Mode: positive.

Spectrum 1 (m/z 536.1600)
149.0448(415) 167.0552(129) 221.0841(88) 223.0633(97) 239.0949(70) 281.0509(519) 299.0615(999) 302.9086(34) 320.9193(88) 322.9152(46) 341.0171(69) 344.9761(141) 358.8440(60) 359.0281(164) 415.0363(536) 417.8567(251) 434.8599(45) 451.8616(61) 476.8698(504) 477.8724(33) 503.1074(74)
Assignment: Unknown. tR 82.3 min.

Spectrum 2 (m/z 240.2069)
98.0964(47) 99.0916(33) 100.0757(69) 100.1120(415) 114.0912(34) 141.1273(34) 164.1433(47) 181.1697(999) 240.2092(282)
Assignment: Level 4: C13H25N3O | [M+H]+. tR 84.5 min.
Assigned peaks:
m/z 98.0964 C6H12N+
m/z 100.0757 C5H10NO+
m/z 100.1120 C6H14N+
m/z 164.1433 C11H18N+ (loss of C2H8N2O)
m/z 181.1697 C11H21N2+ (loss of C2H5NO)
m/z 240.2092 precursor

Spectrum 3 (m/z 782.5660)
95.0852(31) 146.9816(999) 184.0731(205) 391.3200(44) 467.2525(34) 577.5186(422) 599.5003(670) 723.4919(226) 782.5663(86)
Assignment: Lipid PC 34:1 (C42H82NO8P, [M+Na]+); chains and positions are not fixed. (p = 0.97). tR 84.8 min.
Assigned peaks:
m/z 146.9816 C2H5NaO4P+
m/z 723.4919 C39H73NaO8P+ (loss of C3H9N)
m/z 782.5663 precursor

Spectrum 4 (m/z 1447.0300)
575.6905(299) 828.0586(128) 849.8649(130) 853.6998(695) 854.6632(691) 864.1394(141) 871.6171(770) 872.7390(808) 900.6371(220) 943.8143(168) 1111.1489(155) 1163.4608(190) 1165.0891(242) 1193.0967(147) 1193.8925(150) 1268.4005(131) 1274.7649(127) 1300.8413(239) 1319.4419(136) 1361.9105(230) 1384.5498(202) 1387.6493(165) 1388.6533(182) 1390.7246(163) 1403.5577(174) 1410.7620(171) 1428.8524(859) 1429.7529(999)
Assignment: No annotation. tR 77.9 min.

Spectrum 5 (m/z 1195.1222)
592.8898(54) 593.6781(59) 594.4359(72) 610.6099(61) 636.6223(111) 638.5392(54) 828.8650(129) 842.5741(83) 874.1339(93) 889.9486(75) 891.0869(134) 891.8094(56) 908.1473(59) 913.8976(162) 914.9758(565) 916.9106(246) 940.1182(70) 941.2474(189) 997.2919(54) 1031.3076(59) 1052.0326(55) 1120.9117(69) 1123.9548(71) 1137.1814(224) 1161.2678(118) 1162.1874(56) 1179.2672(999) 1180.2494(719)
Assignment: Unassigned. tR 74.0 min.

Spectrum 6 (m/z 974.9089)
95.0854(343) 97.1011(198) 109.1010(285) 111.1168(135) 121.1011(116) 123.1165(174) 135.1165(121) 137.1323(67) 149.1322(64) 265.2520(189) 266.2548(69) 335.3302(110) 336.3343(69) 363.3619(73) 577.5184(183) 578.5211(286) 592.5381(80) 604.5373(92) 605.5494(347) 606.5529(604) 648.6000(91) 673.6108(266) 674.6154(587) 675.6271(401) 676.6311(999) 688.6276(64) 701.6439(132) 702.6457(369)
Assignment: triacylglycerol; TG 59:2; C62H116O6; [M+NH4]+. Only the total of carbons and double bonds is known. tR 73.2 min.
Assigned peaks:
m/z 95.0854 C7H11+
m/z 97.1011 C7H13+
m/z 109.1010 C8H13+
m/z 111.1168 C8H15+
m/z 121.1011 C9H13+
m/z 123.1165 C9H15+
m/z 135.1165 C10H15+
m/z 137.1323 C10H17+
m/z 149.1322 C11H17+
m/z 265.2520 C18H33O+
m/z 335.3302 C23H43O+
m/z 363.3619 C25H47O+
m/z 577.5184 C37H69O4+
m/z 605.5494 C39H73O4+
m/z 673.6108 C44H81O4+
m/z 674.6154 C44H82O4+•
m/z 675.6271 C44H83O4+
m/z 688.6276 C44H82NO4+
m/z 701.6439 C46H85O4+

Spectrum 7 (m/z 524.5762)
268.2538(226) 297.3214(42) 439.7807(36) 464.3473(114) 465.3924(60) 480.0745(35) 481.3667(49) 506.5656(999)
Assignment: Ion formula C35H74NO+; adduct and structure open. (p = 0.96). tR 81.5 min.
Possible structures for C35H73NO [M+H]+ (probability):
N-heptadecyl-N-octadecylhydroxylamine, CCCCCCCCCCCCCCCCCCN(O)CCCCCCCCCCCCCCCCC (0.12)
18-(heptadecylamino)octadecan-7-ol, CCCCCCCCCCCCCCCCCNCCCCCCCCCCCC(O)CCCCCC (0.04)
other (0.84)
Assigned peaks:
m/z 506.5656 C35H72N+ (loss of H2O)

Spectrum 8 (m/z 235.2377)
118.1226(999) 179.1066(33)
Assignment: Ion formula C12H31N2O2+; adduct and structure open. (p = 0.97). tR 80.4 min.
Assigned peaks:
m/z 118.1226 C6H16NO+

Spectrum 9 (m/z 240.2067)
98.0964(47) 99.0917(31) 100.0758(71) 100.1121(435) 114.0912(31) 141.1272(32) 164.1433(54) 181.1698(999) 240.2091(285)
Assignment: Formula only (level 4): C13H25N3O, [M+H]+. tR 80.3 min.
Assigned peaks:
m/z 98.0964 C6H12N+
m/z 100.0758 C5H10NO+
m/z 100.1121 C6H14N+
m/z 164.1433 C11H18N+ (loss of C2H8N2O)
m/z 181.1698 C11H21N2+ (loss of C2H5NO)
m/z 240.2091 precursor

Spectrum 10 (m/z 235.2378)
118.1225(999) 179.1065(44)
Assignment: Ion formula C12H31N2O2+; adduct and structure open. (p = 0.97). tR 76.8 min.
Assigned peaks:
m/z 118.1225 C6H16NO+

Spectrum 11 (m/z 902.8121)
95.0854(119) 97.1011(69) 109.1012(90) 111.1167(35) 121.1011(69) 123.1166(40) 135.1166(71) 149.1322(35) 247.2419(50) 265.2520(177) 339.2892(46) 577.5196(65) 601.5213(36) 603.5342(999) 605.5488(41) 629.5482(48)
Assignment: [M+NH4]+ of TG 54:3, C57H104O6 (rule-based lipid annotation). tR 73.1 min.
Assigned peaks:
m/z 95.0854 C7H11+
m/z 97.1011 C7H13+
m/z 109.1012 C8H13+
m/z 121.1011 C9H13+
m/z 135.1166 C10H15+
m/z 247.2419 C18H31+
m/z 265.2520 C18H33O+
m/z 339.2892 C21H39O3+
m/z 577.5196 C37H69O4+
m/z 603.5342 C39H71O4+
m/z 605.5488 C39H73O4+
m/z 629.5482 C41H73O4+

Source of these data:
Sample origin: Homo sapiens
Acquired on: LTQ Orbitrap Velos
Study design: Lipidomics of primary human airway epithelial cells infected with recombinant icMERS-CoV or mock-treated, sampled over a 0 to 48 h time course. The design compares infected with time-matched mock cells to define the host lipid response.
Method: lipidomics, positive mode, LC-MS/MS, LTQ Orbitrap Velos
Time: 0 h
Treatment: icMERS-CoV infection
Material: primary human airway epithelial cells
Extract: MPLEx chloroform/methanol, lipid phase
Data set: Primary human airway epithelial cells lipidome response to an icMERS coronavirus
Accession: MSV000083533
